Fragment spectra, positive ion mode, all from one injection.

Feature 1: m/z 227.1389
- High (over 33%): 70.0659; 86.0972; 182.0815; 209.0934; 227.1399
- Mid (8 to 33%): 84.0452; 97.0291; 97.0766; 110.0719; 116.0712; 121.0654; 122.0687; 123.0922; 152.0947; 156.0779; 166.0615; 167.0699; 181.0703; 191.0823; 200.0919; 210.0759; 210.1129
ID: Assigned ions: 182.0815 C9H12NO3+, 123.0922 C7H11N2+, 116.0712 C5H10NO2+, 97.0766 C5H9N2+, 86.0972 C5H12N+, 70.0659 C4H8N+. Ion formula C11H19N2O3+; adduct and structure open. Estimated probability 0.92. Retention time: 4.9 min.

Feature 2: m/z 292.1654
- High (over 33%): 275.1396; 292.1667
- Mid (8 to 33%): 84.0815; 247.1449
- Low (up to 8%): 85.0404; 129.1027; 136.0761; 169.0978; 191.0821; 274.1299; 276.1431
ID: Peaks explained: 275.1396 C15H19N2O3+, 247.1449 C14H19N2O2+. Ion formula C15H22N3O3+; adduct and structure open. Class: Carboxylic acids and derivatives. Estimated probability 0.99. Retention time: 4.9 min.

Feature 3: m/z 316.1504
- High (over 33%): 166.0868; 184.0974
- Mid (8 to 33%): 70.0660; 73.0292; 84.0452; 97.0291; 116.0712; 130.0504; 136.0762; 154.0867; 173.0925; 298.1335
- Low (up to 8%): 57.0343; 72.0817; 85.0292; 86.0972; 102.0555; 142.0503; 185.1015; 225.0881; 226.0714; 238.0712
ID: Ion C13H22N3O6+, likely [M+H]+ of C13H21N3O6; structure open. Estimated probability 0.96. Retention time: 4.9 min.

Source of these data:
Source given for the study: cereal vinegar sediment (food)
Instrument: Q Exactive HF-X
Study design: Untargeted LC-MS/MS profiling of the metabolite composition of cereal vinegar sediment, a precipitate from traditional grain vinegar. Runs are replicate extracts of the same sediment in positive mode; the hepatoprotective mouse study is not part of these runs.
Method: positive mode, HSS T3, Q Exactive HF-X
Material: cereal vinegar sediment
Extract: 80% methanol
Data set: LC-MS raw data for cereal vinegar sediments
